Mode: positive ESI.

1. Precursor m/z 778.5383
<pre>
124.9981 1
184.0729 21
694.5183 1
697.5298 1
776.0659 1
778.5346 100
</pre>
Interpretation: PC 36:6, C44H76NO8P, [M+H]+; phosphatidylcholine by its class-specific fragments. Sum composition; the individual chains are not resolved. Elutes at 305 s.
Annotated peaks: 184.0729 C5H15NO4P+ | 694.5183 C40H73NO6P+ loss of C4H4O2 | 778.5346 C44H77NO8P+ precursor

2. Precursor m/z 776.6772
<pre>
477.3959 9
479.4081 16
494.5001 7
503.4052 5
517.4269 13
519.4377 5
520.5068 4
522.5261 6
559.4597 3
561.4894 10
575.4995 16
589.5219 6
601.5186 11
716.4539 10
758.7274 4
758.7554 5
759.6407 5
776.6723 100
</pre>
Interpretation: Level 4: C48H90NO6+. Elutes at 569 s.
Annotated peaks: 477.3959 C30H53O4+ | 479.4081 C30H55O4+ | 517.4269 C33H57O4+ | 522.5261 C34H68NO2+ | 559.4597 C35H61NO4+• | 561.4894 C36H65O4+ | 589.5219 C38H69O4+ | 601.5186 C39H69O4+ | 776.6723 C48H90NO6+ precursor

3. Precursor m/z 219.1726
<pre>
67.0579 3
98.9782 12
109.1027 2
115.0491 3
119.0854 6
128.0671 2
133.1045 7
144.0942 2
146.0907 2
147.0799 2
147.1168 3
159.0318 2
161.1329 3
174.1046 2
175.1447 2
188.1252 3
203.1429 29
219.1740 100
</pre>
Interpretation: Composition C15H23O+; not identified further. (p = 1.00). Elutes at 36 s.
Annotated peaks: 119.0854 C9H11+ | 147.0799 C10H11O+ loss of C5H12 | 147.1168 C11H15+ loss of C4H8O | 161.1329 C12H17+ loss of C3H6O | 203.1429 C14H19O+ loss of CH4 | 219.1740 C15H23O+ precursor
Chance of each structure for C15H24O2 [M+H-H2O]+: 3,5-Di-tert-butyl-4-hydroxybenzyl alcohol, CC(C)(C)c1cc(CO)cc(C(C)(C)C)c1O 0.30 | other 0.70

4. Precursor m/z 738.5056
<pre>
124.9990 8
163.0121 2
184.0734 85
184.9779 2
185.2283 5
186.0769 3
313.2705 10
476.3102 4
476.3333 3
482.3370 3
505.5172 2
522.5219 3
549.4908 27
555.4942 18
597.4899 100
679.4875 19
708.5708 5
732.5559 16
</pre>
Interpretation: Composition C41H73NO8P+; not identified further. Likely class: Glycerophospholipids. (p = 0.97). Elutes at 361 s.
Annotated peaks: 124.9990 C2H6O4P+ | 184.0734 C5H15NO4P+ | 597.4899 C39H65O4+

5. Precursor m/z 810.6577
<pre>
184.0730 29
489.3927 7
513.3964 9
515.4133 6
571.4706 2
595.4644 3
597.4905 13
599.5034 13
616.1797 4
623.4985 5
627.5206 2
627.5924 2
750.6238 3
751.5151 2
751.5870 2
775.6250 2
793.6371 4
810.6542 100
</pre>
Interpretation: [M+NH4]+ of TG 48:7, C51H84O6 (rule-based lipid annotation). Only the total of carbons and double bonds is known. Elutes at 544 s.
Annotated peaks: 489.3927 C31H53O4+ | 513.3964 C33H53O4+ | 571.4706 C37H63O4+ | 597.4905 C39H65O4+ | 599.5034 C39H67O4+ | 627.5924 C39H79O5+ | 751.5870 C48H79O6+ loss of C3H9N | 775.6250 C51H83O5+ loss of H2O + NH3 | 793.6371 C51H85O6+ loss of NH3 | 810.6542 C51H88NO6+ precursor

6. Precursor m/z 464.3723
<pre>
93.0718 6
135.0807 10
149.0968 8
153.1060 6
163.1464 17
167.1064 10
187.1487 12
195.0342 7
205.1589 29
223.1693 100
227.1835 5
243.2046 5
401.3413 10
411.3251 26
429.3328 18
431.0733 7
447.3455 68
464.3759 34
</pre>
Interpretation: Tentative composition C28H50NO4+. (p = 0.81). Elutes at 108 s.
Annotated peaks: 135.0807 C9H11O+ | 149.0968 C10H13O+ | 167.1064 C10H15O2+ | 187.1487 C14H19+ | 205.1589 C14H21O+ | 223.1693 C14H23O2+ | 401.3413 C27H45O2+ loss of CH5NO2 | 411.3251 C28H43O2+ loss of 2 H2O + NH3 | 447.3455 C28H47O4+ loss of NH3 | 464.3759 C28H50NO4+ precursor

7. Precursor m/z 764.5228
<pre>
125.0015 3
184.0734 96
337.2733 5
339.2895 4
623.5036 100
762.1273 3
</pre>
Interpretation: Composition C43H75NO8P+; not identified further. (p = 0.99). Elutes at 363 s.
Annotated peaks: 184.0734 C5H15NO4P+ | 337.2733 C21H37O3+ | 623.5036 C41H67O4+

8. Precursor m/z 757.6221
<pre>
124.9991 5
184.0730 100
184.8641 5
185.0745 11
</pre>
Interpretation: [M+H]+ of SM 38:2;O2, C43H85N2O6P. (p = 0.93). Elutes at 386 s.
Annotated peaks: 184.0730 C5H15NO4P+

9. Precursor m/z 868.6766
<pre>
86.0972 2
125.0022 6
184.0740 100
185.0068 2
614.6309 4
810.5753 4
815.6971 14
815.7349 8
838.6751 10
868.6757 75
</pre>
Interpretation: Lipid: PC 42:3 (C50H94NO8P, [M+H]+). Only the total of carbons and double bonds is known. Elutes at 490 s.
Annotated peaks: 184.0740 C5H15NO4P+ | 868.6757 C50H95NO8P+ precursor

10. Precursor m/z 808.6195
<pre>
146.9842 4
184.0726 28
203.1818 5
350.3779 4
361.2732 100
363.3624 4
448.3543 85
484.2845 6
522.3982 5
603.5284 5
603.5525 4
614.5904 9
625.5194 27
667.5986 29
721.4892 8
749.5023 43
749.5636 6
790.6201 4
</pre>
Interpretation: Composition C47H87NO7P+; not identified further. (p = 0.97). Elutes at 499 s.
Annotated peaks: 146.9842 C4H4O4P+ | 184.0726 C5H15NO4P+ | 350.3779 C24H48N+ | 361.2732 C23H37O3+ | 363.3624 C25H47O+ | 448.3543 C24H51NO4P+ | 484.2845 C25H43NO6P+ | 614.5904 C41H76NO2+

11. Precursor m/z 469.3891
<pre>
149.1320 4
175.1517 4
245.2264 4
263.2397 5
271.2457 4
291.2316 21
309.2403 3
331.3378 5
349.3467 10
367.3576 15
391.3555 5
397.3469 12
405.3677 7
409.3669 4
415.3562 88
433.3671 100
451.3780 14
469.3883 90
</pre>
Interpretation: Likely formula C28H52O5 ([M+H]+, ion C28H53O5+). (p = 0.86). Elutes at 98 s.
Annotated peaks: 149.1320 C11H17+ | 331.3378 C24H43+ | 349.3467 C24H45O+ | 367.3576 C24H47O2+ | 397.3469 C28H45O+ loss of H8O4 | 409.3669 C26H49O3+ loss of C2H4O2 | 415.3562 C28H47O2+ loss of 3 H2O | 433.3671 C28H49O3+ loss of 2 H2O | 451.3780 C28H51O4+ loss of H2O | 469.3883 C28H53O5+ precursor

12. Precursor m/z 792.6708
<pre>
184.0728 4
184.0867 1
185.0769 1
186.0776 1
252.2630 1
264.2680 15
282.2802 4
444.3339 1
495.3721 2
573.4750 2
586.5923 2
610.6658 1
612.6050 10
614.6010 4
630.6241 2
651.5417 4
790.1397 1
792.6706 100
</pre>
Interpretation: Composition C48H90NO7+; not identified further. (p = 1.00). Elutes at 476 s.
Annotated peaks: 184.0728 C9H12O4+• | 264.2680 C18H34N+ | 282.2802 C18H36NO+ | 444.3339 C24H46NO6+ | 573.4750 C33H65O7+ | 586.5923 C40H76NO+ | 614.6010 C42H78O2+• | 651.5417 C39H73NO6+• | 792.6706 C48H90NO7+ precursor

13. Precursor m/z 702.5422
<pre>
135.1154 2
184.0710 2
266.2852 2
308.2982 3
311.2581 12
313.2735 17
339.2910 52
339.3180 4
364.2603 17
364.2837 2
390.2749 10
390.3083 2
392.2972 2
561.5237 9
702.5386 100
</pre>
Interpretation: Tentative: PE O-34:2 (C39H76NO7P, [M+H]+). Sum composition; the individual chains are not resolved. Belongs to ether phosphatidylethanolamine. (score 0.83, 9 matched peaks). Elutes at 431 s.
Annotated peaks: 266.2852 C18H36N+ | 311.2581 C19H35O3+ | 313.2735 C19H37O3+ | 339.2910 C21H39O3+ | 364.2603 C18H39NO4P+ | 702.5386 C39H77NO7P+ precursor

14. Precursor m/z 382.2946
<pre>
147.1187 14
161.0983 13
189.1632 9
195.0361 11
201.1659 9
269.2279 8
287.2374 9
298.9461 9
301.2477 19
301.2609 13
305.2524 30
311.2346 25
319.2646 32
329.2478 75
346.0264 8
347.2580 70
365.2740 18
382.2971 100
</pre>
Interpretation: Composition C22H40NO4+; not identified further. (p = 0.99). Elutes at 46 s.
Annotated peaks: 189.1632 C14H21+ | 269.2279 C20H29+ | 287.2374 C20H31O+ loss of C2H9NO3 | 319.2646 C21H35O2+ loss of CH5NO2 | 329.2478 C22H33O2+ loss of 2 H2O + NH3 | 347.2580 C22H35O3+ loss of H2O + NH3 | 382.2971 C22H40NO4+ precursor
Chance of each structure for C22H36O4 [M+NH4]+: Ciprostene (calcium salt), CCCCCC(O)C=CC1C(O)CC2(C)CC(=CCCCC(=O)O)CC12 0.16 | other 0.84

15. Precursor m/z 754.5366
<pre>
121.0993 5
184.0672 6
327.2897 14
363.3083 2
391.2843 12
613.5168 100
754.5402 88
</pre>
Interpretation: Lipid: PE 37:4 (C42H76NO8P, [M+H]+). Only the total of carbons and double bonds is known. Elutes at 403 s.
Annotated peaks: 327.2897 C20H39O3+ | 391.2843 C24H39O4+ | 613.5168 C40H69O4+ | 754.5402 C42H77NO8P+ precursor

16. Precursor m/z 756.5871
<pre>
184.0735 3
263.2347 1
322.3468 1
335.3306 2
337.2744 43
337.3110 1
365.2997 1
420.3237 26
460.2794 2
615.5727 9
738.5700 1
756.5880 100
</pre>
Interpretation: Composition C43H83NO7P+; not identified further. Likely class: Glycerophospholipids. (p = 1.00). Elutes at 471 s.
Annotated peaks: 184.0735 C5H15NO4P+ | 335.3306 C23H43O+ | 337.2744 C21H37O3+ | 420.3237 C22H47NO4P+ | 615.5727 C41H75O3+ | 756.5880 C43H83NO7P+ precursor

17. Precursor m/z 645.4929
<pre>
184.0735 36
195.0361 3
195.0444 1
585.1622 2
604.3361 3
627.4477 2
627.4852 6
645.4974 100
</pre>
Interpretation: SM 30:2;O2, C35H69N2O6P, [M+H]+; sphingomyelin by its class-specific fragments. Sum composition; the individual chains are not resolved. Elutes at 227 s.
Annotated peaks: 184.0735 C5H15NO4P+ | 195.0444 C13H7O2+ | 627.4852 C35H68N2O5P+ loss of H2O | 645.4974 C35H70N2O6P+ precursor

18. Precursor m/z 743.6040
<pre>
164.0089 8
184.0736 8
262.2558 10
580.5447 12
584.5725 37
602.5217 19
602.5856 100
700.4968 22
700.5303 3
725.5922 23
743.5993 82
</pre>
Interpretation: Composition C42H84N2O6P+; not identified further. Likely class: Organic phosphoric acids and derivatives. (p = 0.99). Elutes at 439 s.
Annotated peaks: 184.0736 C5H15NO4P+ | 580.5447 C40H70NO+ | 602.5856 C40H76NO2+ | 743.5993 C42H84N2O6P+ precursor

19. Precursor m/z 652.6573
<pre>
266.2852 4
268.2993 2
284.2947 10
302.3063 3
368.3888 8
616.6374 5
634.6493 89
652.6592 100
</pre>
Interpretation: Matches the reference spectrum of Cer 42:0;O2: C42H85NO3, ion [M+H]+. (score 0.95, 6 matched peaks). Elutes at 543 s.
Annotated peaks: 266.2852 C18H36N+ | 268.2993 C18H38N+ | 284.2947 C18H38NO+ | 302.3063 C18H40NO2+ | 368.3888 C24H50NO+ | 616.6374 C42H82NO+ loss of 2 H2O | 634.6493 C42H84NO2+ loss of H2O | 652.6592 C42H86NO3+ precursor

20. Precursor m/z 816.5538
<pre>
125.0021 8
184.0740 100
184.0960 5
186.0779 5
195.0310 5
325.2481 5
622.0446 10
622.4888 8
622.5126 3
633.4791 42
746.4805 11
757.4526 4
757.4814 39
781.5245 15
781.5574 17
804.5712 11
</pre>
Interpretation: Tentative composition C47H79NO8P+. Elutes at 362 s.
Annotated peaks: 184.0740 C5H15NO4P+ | 757.4814 C44H70O8P+ loss of C3H9N

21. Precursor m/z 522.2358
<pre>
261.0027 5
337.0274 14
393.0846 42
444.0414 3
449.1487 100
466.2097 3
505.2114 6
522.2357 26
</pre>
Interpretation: Best formula C23H36O10S as [M+NH4]+; not identified further. Elutes at 58 s.
Annotated peaks: 393.0846 C15H21O10S+ | 449.1487 C19H29O10S+ loss of C4H11N | 505.2114 C23H37O10S+ loss of NH3 | 522.2357 C23H40NO10S+ precursor

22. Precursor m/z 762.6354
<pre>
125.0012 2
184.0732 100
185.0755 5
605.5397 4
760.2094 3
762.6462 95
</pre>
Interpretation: Lipid: PC O-35:0 (C43H88NO7P, [M+H]+). Only the total of carbons and double bonds is known. Elutes at 443 s.
Annotated peaks: 184.0732 C5H15NO4P+ | 762.6462 C43H89NO7P+ precursor

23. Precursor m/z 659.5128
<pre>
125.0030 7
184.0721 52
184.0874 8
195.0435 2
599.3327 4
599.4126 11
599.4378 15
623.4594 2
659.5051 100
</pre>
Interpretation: sphingomyelin; SM 31:2;O2; C36H71N2O6P; [M+H]+. Elutes at 249 s.
Annotated peaks: 195.0435 C13H7O2+

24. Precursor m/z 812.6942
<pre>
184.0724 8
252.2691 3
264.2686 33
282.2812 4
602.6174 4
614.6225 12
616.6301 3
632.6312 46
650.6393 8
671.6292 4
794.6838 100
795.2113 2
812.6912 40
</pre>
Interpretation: Head-group and chain ions give hexosylceramide: HexCer 18:1;O2/24:0, C48H93NO8, [M+H]+. Elutes at 504 s.
Annotated peaks: 264.2686 C18H34N+ | 614.6225 C42H80NO+ | 794.6838 C48H92NO7+ loss of H2O | 812.6912 C48H94NO8+ precursor

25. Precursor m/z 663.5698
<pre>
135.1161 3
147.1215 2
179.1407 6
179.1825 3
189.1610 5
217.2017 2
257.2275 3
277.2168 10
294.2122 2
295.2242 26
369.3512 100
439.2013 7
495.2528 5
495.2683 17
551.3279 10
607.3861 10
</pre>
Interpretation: Composition C45H75O3+; not identified further. This ion alone may not settle the call. (p = 0.93). Elutes at 566 s.
Annotated peaks: 277.2168 C18H29O2+ | 369.3512 C27H45+

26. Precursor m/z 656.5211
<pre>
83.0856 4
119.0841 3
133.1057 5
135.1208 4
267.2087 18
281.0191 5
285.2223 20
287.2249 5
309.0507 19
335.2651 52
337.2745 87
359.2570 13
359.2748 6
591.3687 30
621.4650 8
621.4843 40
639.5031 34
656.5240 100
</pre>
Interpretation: Lipid: DG 18:2_20:5 (C41H66O5, [M+NH4]+). Chain lengths come from the fragments; sn-positions and double-bond positions are open. Elutes at 413 s.
Annotated peaks: 83.0856 C6H11+ | 285.2223 C20H29O+ | 337.2745 C21H37O3+ | 359.2570 C23H35O3+ | 359.2748 C27H35+ | 656.5240 C41H70NO5+ precursor

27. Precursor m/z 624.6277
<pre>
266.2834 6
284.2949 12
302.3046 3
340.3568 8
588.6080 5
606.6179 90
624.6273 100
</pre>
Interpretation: [M+H]+ of Cer 40:0;O2, C40H81NO3; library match, given at the level the spectrum supports. Sum composition; the individual chains are not resolved. (ceramide). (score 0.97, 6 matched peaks). Elutes at 515 s.
Annotated peaks: 266.2834 C18H36N+ | 284.2949 C18H38NO+ | 302.3046 C18H40NO2+ | 340.3568 C22H46NO+ | 588.6080 C40H78NO+ loss of 2 H2O | 606.6179 C40H80NO2+ loss of H2O

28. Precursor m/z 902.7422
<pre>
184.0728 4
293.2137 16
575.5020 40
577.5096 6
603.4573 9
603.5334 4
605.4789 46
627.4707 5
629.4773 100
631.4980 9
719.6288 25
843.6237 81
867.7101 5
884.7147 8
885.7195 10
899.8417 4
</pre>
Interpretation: Composition C55H100NO8+; not identified further. Likely class: Glycerolipids. (p = 0.99). Elutes at 525 s.
Annotated peaks: 293.2137 C21H27N+• | 575.5020 C37H67O4+ | 603.5334 C39H71O4+ | 605.4789 C37H65O6+ | 629.4773 C39H65O6+ | 867.7101 C55H95O7+ loss of H2O + NH3 | 885.7195 C55H97O8+ loss of NH3

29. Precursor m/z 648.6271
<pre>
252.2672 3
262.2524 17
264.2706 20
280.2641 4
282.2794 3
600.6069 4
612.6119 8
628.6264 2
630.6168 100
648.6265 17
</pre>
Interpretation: Composition C42H82NO3+; not identified further. Likely class: Sphingolipids. (p = 1.00). Elutes at 511 s.
Annotated peaks: 262.2524 C18H32N+ | 630.6168 C42H80NO2+ loss of H2O | 648.6265 C42H82NO3+ precursor

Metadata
Source given for the study: Homo sapiens/Rattus norvegicus
Sample metadata: method: QTOF positive mode
Data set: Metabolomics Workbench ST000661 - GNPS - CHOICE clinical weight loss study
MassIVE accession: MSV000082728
